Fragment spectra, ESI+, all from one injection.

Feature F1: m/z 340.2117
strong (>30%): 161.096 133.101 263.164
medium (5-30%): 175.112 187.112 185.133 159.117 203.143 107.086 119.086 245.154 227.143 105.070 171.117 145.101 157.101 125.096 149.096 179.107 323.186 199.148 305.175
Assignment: Composition C18H30NO5+; not identified further. Retention 8.5 min.
Peak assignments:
- 105.070 C8H9+
- 107.086 C8H11+
- 119.086 C9H11+
- 125.096 C8H13O+
- 149.096 C10H13O+
- 157.101 C12H13+
- 159.117 C12H15+
- 161.096 C11H13O+
- 171.117 C13H15+
- 175.112 C12H15O+
- 179.107 C11H15O2+
- 185.133 C14H17+
- 187.112 C13H15O+
- 199.148 C15H19+
- 203.143 C14H19O+
- 227.143 C16H19O+
- 245.154 C16H21O2+ (loss of C2H9NO3)
- 263.164 C16H23O3+ (loss of C2H7NO2)
- 305.175 C18H25O4+ (loss of H2O + NH3)
- 323.186 C18H27O5+ (loss of NH3)

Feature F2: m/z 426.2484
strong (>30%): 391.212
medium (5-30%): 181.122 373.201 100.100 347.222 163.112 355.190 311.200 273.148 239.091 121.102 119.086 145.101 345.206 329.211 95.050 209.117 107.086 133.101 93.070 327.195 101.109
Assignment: Likely formula C22H32O7 ([M+NH4]+, ion C22H36NO7+). Retention 8.5 min.
Peak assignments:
- 93.070 C7H9+
- 95.050 C6H7O+
- 107.086 C8H11+
- 119.086 C9H11+
- 163.112 C11H15O+
- 181.122 C11H17O2+
- 209.117 C12H17O3+
- 329.211 C21H29O3+ (loss of CH7NO4)
- 347.222 C21H31O4+ (loss of CH5NO3)
- 355.190 C22H27O4+ (loss of H9NO3)
- 373.201 C22H29O5+ (loss of 2 H2O + NH3)
- 391.212 C22H31O6+ (loss of H2O + NH3)

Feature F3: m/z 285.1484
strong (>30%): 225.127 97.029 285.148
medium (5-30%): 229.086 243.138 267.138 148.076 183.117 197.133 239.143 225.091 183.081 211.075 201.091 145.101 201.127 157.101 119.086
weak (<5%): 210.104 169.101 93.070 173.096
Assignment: Composition C18H21O3+; not identified further. Retention 8.5 min.
Peak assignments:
- 93.070 C7H9+
- 97.029 C5H5O2+
- 119.086 C9H11+
- 157.101 C12H13+
- 169.101 C13H13+
- 173.096 C12H13O+
- 183.081 C13H11O+
- 183.117 C14H15+
- 197.133 C15H17+ (loss of C3H4O3)
- 201.091 C13H13O2+ (loss of C5H8O)
- 201.127 C14H17O+ (loss of C4H4O2)
- 225.091 C15H13O2+ (loss of C3H8O)
- 225.127 C16H17O+ (loss of C2H4O2)
- 229.086 C14H13O3+ (loss of C4H8)
- 239.143 C17H19O+ (loss of CH2O2)
- 243.138 C16H19O2+ (loss of C2H2O)
- 267.138 C18H19O2+ (loss of H2O)
- 285.148 C18H21O3+ precursor

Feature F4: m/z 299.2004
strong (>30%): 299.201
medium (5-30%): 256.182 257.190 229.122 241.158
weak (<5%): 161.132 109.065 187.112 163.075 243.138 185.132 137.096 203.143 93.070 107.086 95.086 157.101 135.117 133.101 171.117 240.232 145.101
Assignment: Composition C20H27O2+; not identified further. Retention 8.6 min.
Peak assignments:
- 93.070 C7H9+
- 95.086 C7H11+
- 107.086 C8H11+
- 109.065 C7H9O+
- 135.117 C10H15+
- 137.096 C9H13O+
- 157.101 C12H13+
- 161.132 C12H17+
- 163.075 C10H11O2+
- 171.117 C13H15+
- 185.132 C14H17+
- 187.112 C13H15O+
- 203.143 C14H19O+ (loss of C6H8O)
- 229.122 C15H17O2+ (loss of C5H10)
- 241.158 C17H21O+ (loss of C3H6O)
- 243.138 C16H19O2+ (loss of C4H8)
- 256.182 C18H24O+•
- 257.190 C18H25O+ (loss of C2H2O)
- 299.201 C20H27O2+ precursor

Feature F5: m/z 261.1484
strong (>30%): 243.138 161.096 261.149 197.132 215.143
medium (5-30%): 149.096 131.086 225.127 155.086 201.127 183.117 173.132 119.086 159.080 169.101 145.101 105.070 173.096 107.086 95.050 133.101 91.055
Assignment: Composition C16H21O3+; not identified further. Retention 8.5 min.
Peak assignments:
- 91.055 C7H7+
- 95.050 C6H7O+
- 105.070 C8H9+
- 107.086 C8H11+
- 119.086 C9H11+
- 131.086 C10H11+
- 149.096 C10H13O+
- 155.086 C12H11+
- 159.080 C11H11O+
- 161.096 C11H13O+
- 169.101 C13H13+ (loss of C3H8O3)
- 173.096 C12H13O+ (loss of C4H8O2)
- 173.132 C13H17+ (loss of C3H4O3)
- 183.117 C14H15+ (loss of C2H6O3)
- 197.132 C15H17+ (loss of CH2O2 + H2O)
- 201.127 C14H17O+ (loss of C2H4O2)
- 215.143 C15H19O+ (loss of CH2O2)
- 225.127 C16H17O+ (loss of 2 H2O)
- 243.138 C16H19O2+ (loss of H2O)
- 261.149 C16H21O3+ precursor

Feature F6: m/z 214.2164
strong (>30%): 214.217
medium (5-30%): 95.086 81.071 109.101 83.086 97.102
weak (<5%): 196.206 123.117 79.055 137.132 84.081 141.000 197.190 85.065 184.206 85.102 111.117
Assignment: Likely formula C13H27NO ([M+H]+, ion C13H28NO+). Retention 8.8 min.
Candidates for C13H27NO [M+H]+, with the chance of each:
- 2-aminotridec-4-en-1-ol, CCCCCCCCC=CCC(N)CO, p=0.23
- 13-aminotridecan-2-one, CC(=O)CCCCCCCCCCCN, p=0.13
- 11-(oxiran-2-yl)undecan-1-amine, NCCCCCCCCCCCC1CO1, p=0.08
- something else, p=0.56
Peak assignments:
- 79.055 C6H7+
- 81.071 C6H9+
- 83.086 C6H11+
- 95.086 C7H11+
- 97.102 C7H13+
- 109.101 C8H13+
- 196.206 C13H26N+ (loss of H2O)
- 214.217 C13H28NO+ precursor

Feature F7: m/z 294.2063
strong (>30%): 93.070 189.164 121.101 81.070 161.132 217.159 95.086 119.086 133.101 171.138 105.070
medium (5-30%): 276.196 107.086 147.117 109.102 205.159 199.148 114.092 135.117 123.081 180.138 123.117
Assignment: Composition C17H28NO3+; not identified further. Likely class: Prenol lipids. Retention 8.6 min.
Peak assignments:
- 81.070 C6H9+
- 93.070 C7H9+
- 95.086 C7H11+
- 105.070 C8H9+
- 107.086 C8H11+
- 109.102 C8H13+
- 114.092 C6H12NO+
- 119.086 C9H11+
- 123.081 C8H11O+
- 123.117 C9H15+
- 135.117 C10H15+
- 147.117 C11H15+
- 161.132 C12H17+
- 171.138 C10H19O2+
- 180.138 C11H18NO+
- 189.164 C14H21+
- 199.148 C15H19+ (loss of C2H9NO3)
- 205.159 C14H21O+ (loss of C3H7NO2)
- 217.159 C15H21O+ (loss of C2H7NO2)
- 276.196 C17H26NO2+ (loss of H2O)

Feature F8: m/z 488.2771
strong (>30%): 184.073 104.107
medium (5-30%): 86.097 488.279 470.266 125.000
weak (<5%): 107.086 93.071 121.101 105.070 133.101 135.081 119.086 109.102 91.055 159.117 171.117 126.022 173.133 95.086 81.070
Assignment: Fragments are those of a lysophosphatidylcholine. Mass fits LPC 16:4, C24H42NO7P, as [M+H]+. Retention 8.8 min.
Peak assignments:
- 86.097 C5H12N+
- 104.107 C5H14NO+
- 125.000 C2H6O4P+
- 184.073 C5H15NO4P+
- 488.279 C24H43NO7P+ precursor

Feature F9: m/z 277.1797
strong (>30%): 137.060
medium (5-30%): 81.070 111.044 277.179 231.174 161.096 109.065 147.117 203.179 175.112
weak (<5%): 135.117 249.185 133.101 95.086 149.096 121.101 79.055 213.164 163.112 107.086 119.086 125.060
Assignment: Composition C17H25O3+; not identified further. Retention 8.9 min.
Peak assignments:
- 81.070 C6H9+
- 109.065 C7H9O+
- 111.044 C6H7O2+
- 135.117 C10H15+
- 137.060 C8H9O2+
- 147.117 C11H15+
- 161.096 C11H13O+
- 175.112 C12H15O+
- 203.179 C15H23+ (loss of C2H2O3)
- 231.174 C16H23O+ (loss of CH2O2)
- 249.185 C16H25O2+ (loss of CO)
- 277.179 C17H25O3+ precursor

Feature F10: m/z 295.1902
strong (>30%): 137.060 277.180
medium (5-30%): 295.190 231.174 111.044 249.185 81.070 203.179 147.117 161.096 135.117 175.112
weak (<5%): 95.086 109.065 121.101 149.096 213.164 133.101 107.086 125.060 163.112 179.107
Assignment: Likely formula C17H26O4 ([M+H]+, ion C17H27O4+). Retention 8.9 min.
Peak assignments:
- 81.070 C6H9+
- 95.086 C7H11+
- 109.065 C7H9O+
- 111.044 C6H7O2+
- 135.117 C10H15+
- 137.060 C8H9O2+
- 147.117 C11H15+
- 149.096 C10H13O+
- 161.096 C11H13O+
- 175.112 C12H15O+
- 203.179 C15H23+ (loss of C2H4O4)
- 213.164 C16H21+ (loss of CH6O4)
- 231.174 C16H23O+ (loss of CH2O2 + H2O)
- 249.185 C16H25O2+ (loss of CH2O2)
- 277.180 C17H25O3+ (loss of H2O)
- 295.190 C17H27O4+ precursor

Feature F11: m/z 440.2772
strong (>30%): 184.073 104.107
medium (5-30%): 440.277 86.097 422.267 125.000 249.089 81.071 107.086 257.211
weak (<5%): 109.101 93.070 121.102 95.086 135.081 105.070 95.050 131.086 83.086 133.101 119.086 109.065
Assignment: [M+H]+ of LPC 12:0, C20H42NO7P (rule-based lipid annotation). The spectrum gives chain length, not branching or attachment site. Retention 8.8 min.
Peak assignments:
- 81.071 C6H9+
- 86.097 C5H12N+
- 93.070 C7H9+
- 95.086 C7H11+
- 104.107 C5H14NO+
- 107.086 C8H11+
- 109.101 C8H13+
- 125.000 C2H6O4P+
- 135.081 C9H11O+
- 184.073 C5H15NO4P+
- 257.211 C15H29O3+
- 422.267 C20H41NO6P+ (loss of H2O)
- 440.277 C20H43NO7P+ precursor

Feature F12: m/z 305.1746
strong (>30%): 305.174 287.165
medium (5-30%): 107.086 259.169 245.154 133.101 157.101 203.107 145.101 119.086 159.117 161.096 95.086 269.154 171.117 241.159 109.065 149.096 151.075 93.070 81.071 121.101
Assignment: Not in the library, but it fragments like parthenolide (C=C1C(=O)OC2C1CCC(C)=CCCC1(C)OC21) offset by +56.0262 = +C3H4O. 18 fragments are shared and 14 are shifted. So [M+H]+ of C18H24O4. The scaffold is a hypothesis. Retention 8.7 min.
Peak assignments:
- 81.071 C6H9+
- 93.070 C7H9+
- 95.086 C7H11+
- 107.086 C8H11+
- 109.065 C7H9O+
- 119.086 C9H11+
- 149.096 C10H13O+
- 151.075 C9H11O2+
- 157.101 C12H13+
- 159.117 C12H15+
- 161.096 C11H13O+
- 171.117 C13H15+
- 203.107 C13H15O2+
- 241.159 C17H21O+ (loss of CH2O2 + H2O)
- 245.154 C16H21O2+ (loss of C2H4O2)
- 259.169 C17H23O2+ (loss of CH2O2)
- 269.154 C18H21O2+ (loss of 2 H2O)
- 287.165 C18H23O3+ (loss of H2O)
- 305.174 C18H25O4+ precursor

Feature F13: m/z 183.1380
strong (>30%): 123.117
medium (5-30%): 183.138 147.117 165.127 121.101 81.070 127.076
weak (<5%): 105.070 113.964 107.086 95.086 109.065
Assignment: Composition C11H19O2+; not identified further. Retention 8.5 min.
Peak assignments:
- 81.070 C6H9+
- 123.117 C9H15+ (loss of C2H4O2)
- 127.076 C7H11O2+ (loss of C4H8)
- 147.117 C11H15+ (loss of 2 H2O)
- 165.127 C11H17O+ (loss of H2O)
- 183.138 C11H19O2+ precursor

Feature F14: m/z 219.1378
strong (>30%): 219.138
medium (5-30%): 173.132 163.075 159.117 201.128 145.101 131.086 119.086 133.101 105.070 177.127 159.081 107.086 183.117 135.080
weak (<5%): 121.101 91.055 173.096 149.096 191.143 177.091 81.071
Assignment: Composition C14H19O2+; not identified further. Retention 8.9 min.
Peak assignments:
- 81.071 C6H9+
- 91.055 C7H7+
- 105.070 C8H9+
- 107.086 C8H11+
- 119.086 C9H11+
- 131.086 C10H11+ (loss of C4H8O2)
- 135.080 C9H11O+ (loss of C5H8O)
- 149.096 C10H13O+ (loss of C4H6O)
- 159.081 C11H11O+ (loss of C3H8O)
- 159.117 C12H15+ (loss of C2H4O2)
- 163.075 C10H11O2+ (loss of C4H8)
- 173.096 C12H13O+ (loss of C2H6O)
- 173.132 C13H17+ (loss of CH2O2)
- 177.091 C11H13O2+ (loss of C3H6)
- 177.127 C12H17O+ (loss of C2H2O)
- 183.117 C14H15+ (loss of 2 H2O)
- 191.143 C13H19O+ (loss of CO)
- 201.128 C14H17O+ (loss of H2O)
- 219.138 C14H19O2+ precursor

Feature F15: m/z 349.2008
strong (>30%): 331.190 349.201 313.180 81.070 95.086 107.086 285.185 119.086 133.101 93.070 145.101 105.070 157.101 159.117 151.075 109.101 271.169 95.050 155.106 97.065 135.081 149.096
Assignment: Composition C20H29O5+; not identified further. Retention 8.8 min.
Peak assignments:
- 81.070 C6H9+
- 93.070 C7H9+
- 95.050 C6H7O+
- 95.086 C7H11+
- 97.065 C6H9O+
- 105.070 C8H9+
- 107.086 C8H11+
- 109.101 C8H13+
- 119.086 C9H11+
- 135.081 C9H11O+
- 149.096 C10H13O+
- 151.075 C9H11O2+
- 155.106 C9H15O2+
- 157.101 C12H13+
- 159.117 C12H15+
- 271.169 C18H23O2+ (loss of C2H6O3)
- 285.185 C19H25O2+ (loss of CH2O2 + H2O)
- 313.180 C20H25O3+ (loss of 2 H2O)
- 331.190 C20H27O4+ (loss of H2O)
- 349.201 C20H29O5+ precursor

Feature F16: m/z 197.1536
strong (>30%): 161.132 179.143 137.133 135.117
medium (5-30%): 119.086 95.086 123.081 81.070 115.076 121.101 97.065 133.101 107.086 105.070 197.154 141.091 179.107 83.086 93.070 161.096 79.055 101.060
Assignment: Composition C12H21O2+; not identified further. Retention 8.7 min.
Peak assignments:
- 79.055 C6H7+
- 81.070 C6H9+
- 83.086 C6H11+
- 93.070 C7H9+
- 95.086 C7H11+
- 97.065 C6H9O+
- 101.060 C5H9O2+ (loss of C7H12)
- 105.070 C8H9+ (loss of C4H12O2)
- 107.086 C8H11+ (loss of C4H10O2)
- 115.076 C6H11O2+ (loss of C6H10)
- 119.086 C9H11+ (loss of C3H10O2)
- 123.081 C8H11O+ (loss of C4H10O)
- 135.117 C10H15+ (loss of C2H6O2)
- 137.133 C10H17+ (loss of C2H4O2)
- 141.091 C8H13O2+ (loss of C4H8)
- 161.132 C12H17+ (loss of 2 H2O)
- 179.143 C12H19O+ (loss of H2O)
- 197.154 C12H21O2+ precursor

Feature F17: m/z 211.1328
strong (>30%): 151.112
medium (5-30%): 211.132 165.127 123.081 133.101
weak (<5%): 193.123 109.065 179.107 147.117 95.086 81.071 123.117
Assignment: Likely formula C12H18O3 ([M+H]+, ion C12H19O3+). Retention 8.7 min.
Candidates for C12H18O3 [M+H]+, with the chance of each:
- Jasmonic acid, CCC=CCC1C(=O)CCC1CC(=O)O, p=0.21
- CCCc1oc(CCC(=O)O)c(C)c1C (in silico), p=0.09
- something else, p=0.70
Peak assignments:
- 123.081 C8H11O+ (loss of C4H8O2)
- 151.112 C10H15O+ (loss of C2H4O2)
- 165.127 C11H17O+ (loss of CH2O2)
- 193.123 C12H17O2+ (loss of H2O)
- 211.132 C12H19O3+ precursor

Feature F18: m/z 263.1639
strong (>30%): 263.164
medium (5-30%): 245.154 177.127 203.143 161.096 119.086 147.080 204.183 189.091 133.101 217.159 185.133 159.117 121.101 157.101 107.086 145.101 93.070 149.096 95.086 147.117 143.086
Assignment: Composition C16H23O3+; not identified further. Retention 8.6 min.
Peak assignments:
- 93.070 C7H9+
- 95.086 C7H11+
- 107.086 C8H11+
- 119.086 C9H11+
- 143.086 C11H11+
- 147.080 C10H11O+
- 147.117 C11H15+
- 149.096 C10H13O+
- 157.101 C12H13+
- 159.117 C12H15+
- 161.096 C11H13O+
- 177.127 C12H17O+ (loss of C4H6O2)
- 185.133 C14H17+ (loss of C2H6O3)
- 189.091 C12H13O2+ (loss of C4H10O)
- 203.143 C14H19O+ (loss of C2H4O2)
- 217.159 C15H21O+ (loss of CH2O2)
- 245.154 C16H21O2+ (loss of H2O)
- 263.164 C16H23O3+ precursor

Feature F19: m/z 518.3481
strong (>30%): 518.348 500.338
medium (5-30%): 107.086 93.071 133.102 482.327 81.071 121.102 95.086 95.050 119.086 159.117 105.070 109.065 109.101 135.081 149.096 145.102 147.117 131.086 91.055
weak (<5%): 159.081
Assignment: Composition C30H48NO6+; not identified further. Retention 8.7 min.
Peak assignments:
- 81.071 C6H9+
- 91.055 C7H7+
- 93.071 C7H9+
- 95.050 C6H7O+
- 95.086 C7H11+
- 105.070 C8H9+
- 107.086 C8H11+
- 109.065 C7H9O+
- 109.101 C8H13+
- 119.086 C9H11+
- 131.086 C10H11+
- 135.081 C9H11O+
- 147.117 C11H15+
- 149.096 C10H13O+
- 159.081 C11H11O+
- 159.117 C12H15+
- 482.327 C30H44NO4+ (loss of 2 H2O)
- 500.338 C30H46NO5+ (loss of H2O)
- 518.348 C30H48NO6+ precursor

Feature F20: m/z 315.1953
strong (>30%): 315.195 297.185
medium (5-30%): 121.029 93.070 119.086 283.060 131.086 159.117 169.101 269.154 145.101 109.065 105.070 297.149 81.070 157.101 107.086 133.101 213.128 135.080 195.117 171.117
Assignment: Composition C20H27O3+; not identified further. Retention 8.8 min.
Peak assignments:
- 81.070 C6H9+
- 93.070 C7H9+
- 105.070 C8H9+
- 107.086 C8H11+
- 109.065 C7H9O+
- 119.086 C9H11+
- 121.029 C7H5O2+
- 131.086 C10H11+
- 135.080 C9H11O+
- 157.101 C12H13+
- 159.117 C12H15+
- 169.101 C13H13+
- 171.117 C13H15+
- 195.117 C15H15+
- 213.128 C15H17O+
- 269.154 C18H21O2+ (loss of C2H6O)
- 297.185 C20H25O2+ (loss of H2O)
- 315.195 C20H27O3+ precursor

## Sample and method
Source given for the study: environmental samples
Acquired on: Q Exactive
Preparation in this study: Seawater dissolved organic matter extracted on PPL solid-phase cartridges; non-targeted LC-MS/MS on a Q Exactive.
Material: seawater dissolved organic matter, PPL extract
Extract: PPL solid-phase extraction
Setting: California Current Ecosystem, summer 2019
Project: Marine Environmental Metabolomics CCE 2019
